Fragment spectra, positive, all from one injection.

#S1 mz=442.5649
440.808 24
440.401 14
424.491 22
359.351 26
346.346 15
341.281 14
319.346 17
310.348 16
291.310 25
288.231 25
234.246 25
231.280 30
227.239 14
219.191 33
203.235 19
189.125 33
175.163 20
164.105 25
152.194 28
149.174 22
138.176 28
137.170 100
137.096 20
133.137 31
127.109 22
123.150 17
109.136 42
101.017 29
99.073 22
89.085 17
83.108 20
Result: Unassigned. Observed at 486 s.

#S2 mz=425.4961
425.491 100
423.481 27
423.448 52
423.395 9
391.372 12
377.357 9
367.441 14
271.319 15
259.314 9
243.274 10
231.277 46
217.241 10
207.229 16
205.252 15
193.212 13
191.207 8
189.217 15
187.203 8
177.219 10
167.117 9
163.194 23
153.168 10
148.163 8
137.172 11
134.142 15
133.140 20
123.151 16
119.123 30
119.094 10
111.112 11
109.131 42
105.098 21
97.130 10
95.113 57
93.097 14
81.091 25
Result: No confident match or formula. Observed at 487 s.

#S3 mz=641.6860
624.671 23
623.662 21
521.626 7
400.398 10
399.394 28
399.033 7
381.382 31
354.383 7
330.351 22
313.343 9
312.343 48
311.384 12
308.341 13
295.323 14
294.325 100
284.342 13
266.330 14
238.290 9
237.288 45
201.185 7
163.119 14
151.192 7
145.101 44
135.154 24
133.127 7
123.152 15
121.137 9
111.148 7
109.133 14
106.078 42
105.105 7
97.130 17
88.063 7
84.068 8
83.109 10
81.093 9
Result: No annotation. Observed at 490 s.

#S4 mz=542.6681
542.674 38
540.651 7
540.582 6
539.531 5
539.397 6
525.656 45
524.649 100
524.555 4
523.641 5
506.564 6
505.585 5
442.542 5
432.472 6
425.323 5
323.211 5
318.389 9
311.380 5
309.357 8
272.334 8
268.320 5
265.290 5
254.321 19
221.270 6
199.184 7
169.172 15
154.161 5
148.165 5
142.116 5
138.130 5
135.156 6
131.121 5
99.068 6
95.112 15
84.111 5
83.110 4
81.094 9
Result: Unknown. Observed at 492 s.

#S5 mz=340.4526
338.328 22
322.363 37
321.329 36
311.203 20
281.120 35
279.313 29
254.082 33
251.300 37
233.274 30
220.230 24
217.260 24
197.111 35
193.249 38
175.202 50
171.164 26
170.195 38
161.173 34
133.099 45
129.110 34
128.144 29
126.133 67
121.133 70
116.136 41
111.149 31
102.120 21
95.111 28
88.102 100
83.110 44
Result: Not annotated. Observed at 494 s.

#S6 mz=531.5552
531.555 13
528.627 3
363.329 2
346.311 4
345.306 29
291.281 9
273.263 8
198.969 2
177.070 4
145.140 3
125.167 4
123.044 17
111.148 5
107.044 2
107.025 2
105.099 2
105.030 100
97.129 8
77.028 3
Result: No confident match or formula. Observed at 495 s.

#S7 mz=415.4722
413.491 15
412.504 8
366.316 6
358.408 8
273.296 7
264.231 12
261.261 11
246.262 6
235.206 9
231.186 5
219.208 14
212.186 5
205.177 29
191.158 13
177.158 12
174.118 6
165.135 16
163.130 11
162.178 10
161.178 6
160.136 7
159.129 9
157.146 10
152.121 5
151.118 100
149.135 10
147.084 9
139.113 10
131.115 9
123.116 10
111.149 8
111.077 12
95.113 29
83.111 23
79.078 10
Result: Unknown. Observed at 498 s.

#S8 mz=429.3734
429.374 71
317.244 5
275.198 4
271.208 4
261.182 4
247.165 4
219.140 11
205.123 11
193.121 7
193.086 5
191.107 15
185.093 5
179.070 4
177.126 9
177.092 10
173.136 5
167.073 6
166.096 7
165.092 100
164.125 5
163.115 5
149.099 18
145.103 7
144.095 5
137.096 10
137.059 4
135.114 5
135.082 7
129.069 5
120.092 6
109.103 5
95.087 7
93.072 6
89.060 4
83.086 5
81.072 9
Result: The ion is C29H49O2+. Observed at 500 s.

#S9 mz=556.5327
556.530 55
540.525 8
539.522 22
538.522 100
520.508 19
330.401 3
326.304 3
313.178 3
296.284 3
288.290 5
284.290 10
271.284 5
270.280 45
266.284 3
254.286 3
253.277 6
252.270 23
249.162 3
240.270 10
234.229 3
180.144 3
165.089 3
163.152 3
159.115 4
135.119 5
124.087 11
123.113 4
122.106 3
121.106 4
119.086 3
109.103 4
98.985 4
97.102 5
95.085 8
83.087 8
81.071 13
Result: Likely formula C34H69NO4 ([M+H]+, ion C34H70NO4+). Likely class: Sphingolipids. Observed at 502 s.

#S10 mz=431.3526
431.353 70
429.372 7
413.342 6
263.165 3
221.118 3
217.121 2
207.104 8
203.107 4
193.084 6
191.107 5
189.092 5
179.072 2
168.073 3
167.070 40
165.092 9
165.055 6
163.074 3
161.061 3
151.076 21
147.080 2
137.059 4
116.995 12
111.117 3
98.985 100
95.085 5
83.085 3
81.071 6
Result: No annotation. Observed at 505 s.

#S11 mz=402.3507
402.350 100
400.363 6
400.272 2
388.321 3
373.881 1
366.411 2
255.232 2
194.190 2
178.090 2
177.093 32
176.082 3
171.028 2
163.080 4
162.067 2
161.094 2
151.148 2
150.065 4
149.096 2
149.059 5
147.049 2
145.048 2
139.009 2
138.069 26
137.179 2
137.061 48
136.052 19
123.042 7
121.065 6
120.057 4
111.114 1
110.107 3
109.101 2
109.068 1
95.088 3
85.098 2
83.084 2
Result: Not annotated. Observed at 513 s.

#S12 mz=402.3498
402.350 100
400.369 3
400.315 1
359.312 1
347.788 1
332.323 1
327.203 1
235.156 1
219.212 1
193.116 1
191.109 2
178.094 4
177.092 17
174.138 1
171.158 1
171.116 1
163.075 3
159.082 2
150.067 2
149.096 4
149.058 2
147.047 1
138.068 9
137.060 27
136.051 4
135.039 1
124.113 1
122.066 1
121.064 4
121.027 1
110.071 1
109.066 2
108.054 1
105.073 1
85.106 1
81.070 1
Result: Unknown. Observed at 515 s.

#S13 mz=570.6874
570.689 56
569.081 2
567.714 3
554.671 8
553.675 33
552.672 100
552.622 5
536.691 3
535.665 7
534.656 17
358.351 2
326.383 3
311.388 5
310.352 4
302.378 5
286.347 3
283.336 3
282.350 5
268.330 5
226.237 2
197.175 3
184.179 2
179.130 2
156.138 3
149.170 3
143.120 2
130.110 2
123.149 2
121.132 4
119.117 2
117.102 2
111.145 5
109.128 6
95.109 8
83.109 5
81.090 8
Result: No annotation. Observed at 520 s.

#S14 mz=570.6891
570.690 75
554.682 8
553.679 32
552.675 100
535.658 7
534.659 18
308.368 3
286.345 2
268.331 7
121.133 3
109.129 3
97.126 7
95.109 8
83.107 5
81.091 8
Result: No confident match or formula. Observed at 526 s.

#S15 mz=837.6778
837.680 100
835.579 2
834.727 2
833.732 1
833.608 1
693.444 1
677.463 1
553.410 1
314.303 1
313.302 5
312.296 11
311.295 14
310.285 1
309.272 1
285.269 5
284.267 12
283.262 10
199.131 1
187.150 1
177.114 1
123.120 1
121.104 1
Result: Unknown. Observed at 536 s.

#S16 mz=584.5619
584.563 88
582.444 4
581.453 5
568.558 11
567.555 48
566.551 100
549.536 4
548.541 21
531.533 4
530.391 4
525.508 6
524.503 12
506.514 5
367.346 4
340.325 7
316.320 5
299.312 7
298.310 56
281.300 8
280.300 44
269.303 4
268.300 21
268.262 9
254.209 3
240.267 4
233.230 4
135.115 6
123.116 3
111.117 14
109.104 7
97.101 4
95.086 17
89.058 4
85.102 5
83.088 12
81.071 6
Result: Main product ions: 566.551 C36H72NO3+, 548.541 C36H70NO2+, 298.310 C19H40NO+, 280.300 C19H38N+, 268.300 C18H38N+, 95.086 C7H11+. Likely formula C36H73NO4 ([M+H]+, ion C36H74NO4+). Likely class: Sphingolipids. Observed at 537 s.

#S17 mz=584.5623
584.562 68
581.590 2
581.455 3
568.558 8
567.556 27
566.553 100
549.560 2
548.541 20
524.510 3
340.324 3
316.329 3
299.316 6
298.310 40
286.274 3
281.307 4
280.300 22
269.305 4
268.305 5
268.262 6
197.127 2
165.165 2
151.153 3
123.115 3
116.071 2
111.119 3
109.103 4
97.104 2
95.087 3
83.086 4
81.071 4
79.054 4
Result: Likely formula C36H73NO4 ([M+H]+, ion C36H74NO4+). Likely class: Sphingolipids. Observed at 538 s.

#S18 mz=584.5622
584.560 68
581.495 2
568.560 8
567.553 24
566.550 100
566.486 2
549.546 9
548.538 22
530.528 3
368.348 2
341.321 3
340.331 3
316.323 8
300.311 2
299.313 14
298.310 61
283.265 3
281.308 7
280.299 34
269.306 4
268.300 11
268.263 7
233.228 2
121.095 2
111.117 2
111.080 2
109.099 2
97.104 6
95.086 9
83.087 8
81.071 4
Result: Main product ions: 566.550 C36H72NO3+, 548.538 C36H70NO2+, 298.310 C19H40NO+, 280.299 C19H38N+. Likely formula C36H73NO4 ([M+H]+, ion C36H74NO4+). Likely class: Sphingolipids. Observed at 538 s.

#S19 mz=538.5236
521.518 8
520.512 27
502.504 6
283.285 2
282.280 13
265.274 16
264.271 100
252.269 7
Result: Cer 18:1;O2/16:0, C34H67NO3, [M+H]+ (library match). Belongs to ceramide. Observed at 543 s.

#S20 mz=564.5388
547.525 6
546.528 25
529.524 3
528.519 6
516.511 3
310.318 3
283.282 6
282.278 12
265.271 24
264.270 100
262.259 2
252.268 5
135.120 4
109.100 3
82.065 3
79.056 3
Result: Level 3: Cer 18:1;O2/18:1 | C36H69NO3 | [M+H]+. Observed at 546 s.

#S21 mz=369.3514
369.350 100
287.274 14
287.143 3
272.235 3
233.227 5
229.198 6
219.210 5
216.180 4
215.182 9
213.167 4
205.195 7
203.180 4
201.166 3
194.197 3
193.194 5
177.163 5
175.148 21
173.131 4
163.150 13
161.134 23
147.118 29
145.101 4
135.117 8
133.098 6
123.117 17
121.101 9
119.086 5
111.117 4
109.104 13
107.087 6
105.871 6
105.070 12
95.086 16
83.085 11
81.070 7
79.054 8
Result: The ion is C27H45+. Observed at 549 s.

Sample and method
Sample origin: Homo sapiens
Mass spectrometer: maXis
Preparation in this study: Fecal extracts analysed by untargeted LC-MS/MS on a Bruker maXis qTOF mass spectrometer.
Study design: Fecal samples from American Gut participants were profiled by untargeted LC-MS/MS to demonstrate feature-based molecular networking. Participants are grouped by how many types of plants they eat per week, and other lifestyle factors are recorded.
Sample: method: maXis qTOF LC-MS/MS; plant types per week: fewer than 5; material: feces
Title: Feature-Based Molecular Networking Workshop - American Gut subset with metadata for plant consumption
